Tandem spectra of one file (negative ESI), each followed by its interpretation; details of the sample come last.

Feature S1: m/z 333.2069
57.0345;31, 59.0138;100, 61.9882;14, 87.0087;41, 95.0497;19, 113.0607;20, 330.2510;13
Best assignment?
Composition C20H29O4-; not identified further. RT = 1.3 min CE 30.
Fragment ions: 113.0607: C6H9O2-; 95.0497: C6H7O-; 87.0087: C3H3O3-; 59.0138: C2H3O2-; 57.0345: C3H5O-

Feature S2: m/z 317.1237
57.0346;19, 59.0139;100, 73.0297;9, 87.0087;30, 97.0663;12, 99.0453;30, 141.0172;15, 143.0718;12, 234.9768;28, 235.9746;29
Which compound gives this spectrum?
Composition C14H21O8-; not identified further. Another ion of the same compound would help confirm this. RT = 1.3 min CE 30.
Fragment ions: 143.0718: C7H11O3-; 99.0453: C5H7O2-; 97.0663: C6H9O-; 87.0087: C3H3O3-; 73.0297: C3H5O2-; 59.0139: C2H3O2-; 57.0346: C3H5O-

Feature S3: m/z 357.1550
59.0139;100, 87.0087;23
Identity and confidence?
Composition C17H25O8-; not identified further. RT = 1.3 min CE 30.
Fragment ions: 87.0087: C3H3O3-; 59.0139: C2H3O2-

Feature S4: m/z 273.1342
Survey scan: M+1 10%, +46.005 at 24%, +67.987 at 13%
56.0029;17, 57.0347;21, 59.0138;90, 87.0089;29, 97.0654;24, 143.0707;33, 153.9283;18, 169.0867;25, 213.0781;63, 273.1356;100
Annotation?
Composition C13H21O6-; not identified further. RT = 1.3 min CE 30.
Fragment ions: 273.1356: C13H21O6- precursor; 169.0867: C9H13O3-; 143.0707: C7H11O3-; 97.0654: C6H9O-; 87.0089: C3H3O3-; 59.0138: C2H3O2-; 57.0347: C3H5O-

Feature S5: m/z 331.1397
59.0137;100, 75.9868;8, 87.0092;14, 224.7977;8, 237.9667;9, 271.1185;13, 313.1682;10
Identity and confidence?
Composition C15H23O8-; not identified further. RT = 1.3 min CE 30.
Fragment ions: 271.1185: C13H19O6- loss of C2H4O2; 87.0092: C3H3O3-; 59.0137: C2H3O2-

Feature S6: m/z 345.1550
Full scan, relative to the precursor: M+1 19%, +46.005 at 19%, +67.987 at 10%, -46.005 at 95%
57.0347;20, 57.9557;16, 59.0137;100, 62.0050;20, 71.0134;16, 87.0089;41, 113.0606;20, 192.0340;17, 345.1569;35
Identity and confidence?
Composition C16H25O8-; not identified further. RT = 1.3 min CE 30.
Fragment ions: 345.1569: C16H25O8- precursor; 113.0606: C6H9O2-; 87.0089: C3H3O3-; 71.0134: C3H3O2-; 59.0137: C2H3O2-; 57.0347: C3H5O-

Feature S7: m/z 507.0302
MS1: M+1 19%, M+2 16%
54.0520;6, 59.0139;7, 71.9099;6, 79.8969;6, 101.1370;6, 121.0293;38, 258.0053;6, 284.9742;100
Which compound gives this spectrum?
Not annotated. RT = 1.3 min CE 30.

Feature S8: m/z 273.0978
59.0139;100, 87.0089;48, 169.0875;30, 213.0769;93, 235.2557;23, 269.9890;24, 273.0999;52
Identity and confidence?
Composition C12H17O7-; not identified further. RT = 1.3 min CE 30.
Fragment ions: 273.0999: C12H17O7- precursor; 213.0769: C10H13O5- loss of C2H4O2; 169.0875: C9H13O3-; 87.0089: C3H3O3-; 59.0139: C2H3O2-

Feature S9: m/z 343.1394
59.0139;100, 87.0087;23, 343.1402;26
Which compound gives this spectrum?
Composition C16H23O8-; not identified further. RT = 1.3 min CE 30.
Fragment ions: 343.1402: C16H23O8- precursor; 87.0087: C3H3O3-; 59.0139: C2H3O2-

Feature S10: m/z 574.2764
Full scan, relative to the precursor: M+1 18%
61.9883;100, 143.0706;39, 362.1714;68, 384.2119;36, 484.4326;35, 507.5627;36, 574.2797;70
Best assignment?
Unknown. RT = 1.3 min CE 30.

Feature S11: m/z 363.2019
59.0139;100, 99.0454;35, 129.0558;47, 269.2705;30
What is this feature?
Composition C17H31O8-; not identified further. RT = 1.3 min CE 30.
Fragment ions: 129.0558: C6H9O3-; 99.0454: C5H7O2-; 59.0139: C2H3O2-

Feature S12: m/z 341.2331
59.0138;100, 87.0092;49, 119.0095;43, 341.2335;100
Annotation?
Composition C19H33O5-; not identified further. RT = 1.3 min CE 30.
Fragment ions: 341.2335: C19H33O5- precursor; 87.0092: C3H3O3-; 59.0138: C2H3O2-

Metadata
Source: Caenorhabditis elegans
MS platform: Thermo Orbitrap ID-X Tribrid
Study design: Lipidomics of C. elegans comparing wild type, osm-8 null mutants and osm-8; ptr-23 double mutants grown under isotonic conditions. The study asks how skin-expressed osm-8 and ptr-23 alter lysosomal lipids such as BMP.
Time: day 1 adult
Material: whole worms (day 1 adults)
Medium: NGM plates with OP50, 51 mM NaCl
Genotype: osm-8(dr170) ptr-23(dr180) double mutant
Method: negative mode lipidomics, C18
Project: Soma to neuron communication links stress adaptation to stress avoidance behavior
